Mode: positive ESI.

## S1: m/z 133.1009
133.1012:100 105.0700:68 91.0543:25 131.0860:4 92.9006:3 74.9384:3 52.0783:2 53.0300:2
Ion formula C10H13+; adduct and structure open. Confidence 1.00. It comes off at 4.6 min.
Annotated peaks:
- m/z 133.1012 precursor
- m/z 105.0700 C8H9+ loss of C2H4
- m/z 91.0543 C7H7+ loss of C3H6

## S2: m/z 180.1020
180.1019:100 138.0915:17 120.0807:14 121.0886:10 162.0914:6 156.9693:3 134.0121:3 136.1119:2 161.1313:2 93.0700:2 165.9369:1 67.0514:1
Ion formula C10H14NO2+; adduct and structure open. Confidence 0.95. It comes off at 4.2 min.
Annotated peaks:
- m/z 180.1019 precursor
- m/z 162.0914 C10H12NO+ loss of H2O
- m/z 138.0915 C8H12NO+ loss of C2H2O
- m/z 136.1119 C9H14N+ loss of CO2
- m/z 121.0886 C8H11N+•
- m/z 120.0807 C8H10N+ loss of C2H4O2
- m/z 93.0700 C7H9+ loss of C3H5NO2

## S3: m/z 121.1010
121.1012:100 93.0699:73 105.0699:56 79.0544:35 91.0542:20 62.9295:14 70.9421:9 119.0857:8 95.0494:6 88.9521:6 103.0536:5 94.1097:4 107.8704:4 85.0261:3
Ion formula C9H13+; adduct and structure open. Confidence 1.00. It comes off at 4.8 min.
Annotated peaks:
- m/z 121.1012 precursor
- m/z 105.0699 C8H9+ loss of CH4
- m/z 93.0699 C7H9+ loss of C2H4
- m/z 91.0542 C7H7+ loss of C2H6
- m/z 79.0544 C6H7+ loss of C3H6

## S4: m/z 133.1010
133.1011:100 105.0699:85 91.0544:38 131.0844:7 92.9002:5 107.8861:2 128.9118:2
Ion formula C10H13+; adduct and structure open. Confidence 1.00. It comes off at 5.2 min.
Annotated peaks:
- m/z 133.1011 precursor
- m/z 105.0699 C8H9+ loss of C2H4
- m/z 91.0544 C7H7+ loss of C3H6

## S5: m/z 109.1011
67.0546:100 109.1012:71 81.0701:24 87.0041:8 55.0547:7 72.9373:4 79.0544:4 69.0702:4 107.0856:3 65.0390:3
Ion formula C8H13+; adduct and structure open. Confidence 1.00. It comes off at 5.3 min.
Annotated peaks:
- m/z 109.1012 precursor
- m/z 81.0701 C6H9+ loss of C2H4
- m/z 67.0546 C5H7+ loss of C3H6
- m/z 55.0547 C4H7+ loss of C4H6

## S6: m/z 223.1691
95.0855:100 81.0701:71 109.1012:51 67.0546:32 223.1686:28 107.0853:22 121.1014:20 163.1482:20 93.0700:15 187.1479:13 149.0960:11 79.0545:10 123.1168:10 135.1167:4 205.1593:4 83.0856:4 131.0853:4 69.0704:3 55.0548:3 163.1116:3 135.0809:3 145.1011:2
Ion formula C14H23O2+; adduct and structure open. Confidence 1.00. It comes off at 5.3 min.
Annotated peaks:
- m/z 223.1686 precursor
- m/z 187.1479 C14H19+ loss of 2 H2O
- m/z 163.1482 C12H19+ loss of C2H4O2
- m/z 149.0960 C10H13O+ loss of C4H10O
- m/z 135.1167 C10H15+ loss of C4H8O2
- m/z 123.1168 C9H15+ loss of C5H8O2
- m/z 121.1014 C9H13+ loss of C5H10O2
- m/z 109.1012 C8H13+ loss of C6H10O2
- m/z 107.0853 C8H11+ loss of C6H12O2
- m/z 95.0855 C7H11+ loss of C7H12O2
- m/z 93.0700 C7H9+ loss of C7H14O2
- m/z 81.0701 C6H9+ loss of C8H14O2
- m/z 79.0545 C6H7+ loss of C8H16O2
- m/z 67.0546 C5H7+ loss of C9H16O2

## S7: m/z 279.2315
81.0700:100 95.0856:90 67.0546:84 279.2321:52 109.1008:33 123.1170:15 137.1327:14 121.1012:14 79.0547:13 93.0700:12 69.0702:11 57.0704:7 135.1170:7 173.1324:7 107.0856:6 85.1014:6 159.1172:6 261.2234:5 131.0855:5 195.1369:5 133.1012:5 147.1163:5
Ion formula C18H31O2+; adduct and structure open. Class: Fatty Acyls. Confidence 1.00. It comes off at 6.0 min.
Annotated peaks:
- m/z 279.2321 precursor
- m/z 147.1163 C11H15+ loss of C7H16O2
- m/z 137.1327 C10H17+ loss of C8H14O2
- m/z 135.1170 C10H15+ loss of C8H16O2
- m/z 133.1012 C10H13+ loss of C8H18O2
- m/z 131.0855 C10H11+ loss of C8H20O2
- m/z 123.1170 C9H15+ loss of C9H16O2
- m/z 121.1012 C9H13+ loss of C9H18O2
- m/z 109.1008 C8H13+ loss of C10H18O2
- m/z 107.0856 C8H11+ loss of C10H20O2
- m/z 95.0856 C7H11+ loss of C11H20O2
- m/z 93.0700 C7H9+ loss of C11H22O2
- m/z 85.1014 C6H13+ loss of C12H18O2
- m/z 81.0700 C6H9+ loss of C12H22O2
- m/z 79.0547 C6H7+
- m/z 69.0702 C5H9+
- m/z 67.0546 C5H7+
- m/z 57.0704 C4H9+

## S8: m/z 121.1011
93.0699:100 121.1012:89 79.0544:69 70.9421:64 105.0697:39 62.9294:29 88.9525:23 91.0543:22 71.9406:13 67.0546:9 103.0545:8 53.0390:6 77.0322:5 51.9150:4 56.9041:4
Ion formula C9H13+; adduct and structure open. Confidence 1.00. It comes off at 5.3 min.
Annotated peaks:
- m/z 121.1012 precursor
- m/z 105.0697 C8H9+ loss of CH4
- m/z 93.0699 C7H9+ loss of C2H4
- m/z 91.0543 C7H7+ loss of C2H6
- m/z 79.0544 C6H7+ loss of C3H6
- m/z 67.0546 C5H7+ loss of C4H6
- m/z 53.0390 C4H5+ loss of C5H8

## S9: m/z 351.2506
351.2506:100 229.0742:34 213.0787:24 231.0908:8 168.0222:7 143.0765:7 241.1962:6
Unassigned. It comes off at 5.6 min.

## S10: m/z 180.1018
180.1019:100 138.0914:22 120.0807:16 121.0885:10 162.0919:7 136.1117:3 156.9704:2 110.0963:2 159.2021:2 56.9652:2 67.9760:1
Ion formula C10H14NO2+; adduct and structure open. Confidence 0.99. It comes off at 3.6 min.
Annotated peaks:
- m/z 180.1019 precursor
- m/z 162.0919 C10H12NO+ loss of H2O
- m/z 138.0914 C8H12NO+ loss of C2H2O
- m/z 136.1117 C9H14N+ loss of CO2
- m/z 121.0885 C8H11N+•
- m/z 120.0807 C8H10N+ loss of C2H4O2
- m/z 110.0963 C7H12N+ loss of C3H2O2

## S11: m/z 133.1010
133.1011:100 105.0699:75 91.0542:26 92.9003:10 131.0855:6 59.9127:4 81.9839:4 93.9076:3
Ion formula C10H13+; adduct and structure open. Confidence 1.00. It comes off at 5.8 min.
Annotated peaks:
- m/z 133.1011 precursor
- m/z 105.0699 C8H9+ loss of C2H4
- m/z 91.0542 C7H7+ loss of C3H6

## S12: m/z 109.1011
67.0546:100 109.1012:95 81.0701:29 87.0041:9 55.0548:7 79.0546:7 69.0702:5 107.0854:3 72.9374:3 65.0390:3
Ion formula C8H13+; adduct and structure open. Confidence 1.00. It comes off at 4.4 min.
Annotated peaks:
- m/z 109.1012 precursor
- m/z 81.0701 C6H9+ loss of C2H4
- m/z 79.0546 C6H7+ loss of C2H6
- m/z 69.0702 C5H9+ loss of C3H4
- m/z 67.0546 C5H7+ loss of C3H6
- m/z 55.0548 C4H7+ loss of C4H6

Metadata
Source: Mus musculus
MS platform: Q Exactive
Study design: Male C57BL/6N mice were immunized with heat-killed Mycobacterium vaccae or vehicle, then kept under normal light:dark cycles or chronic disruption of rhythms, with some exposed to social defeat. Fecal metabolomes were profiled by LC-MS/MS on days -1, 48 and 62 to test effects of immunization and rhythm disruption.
Material: feces
Latitude and longitude as deposited: 40.10 N, 107.25 W
Social defeat: SHC
Time: day 62
Setting: normal light:dark cycle
Method: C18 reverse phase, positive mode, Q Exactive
Treatment: vehicle (borate-buffered saline)
Strain: C57BL/6N
Title: ONR Primary - Stool
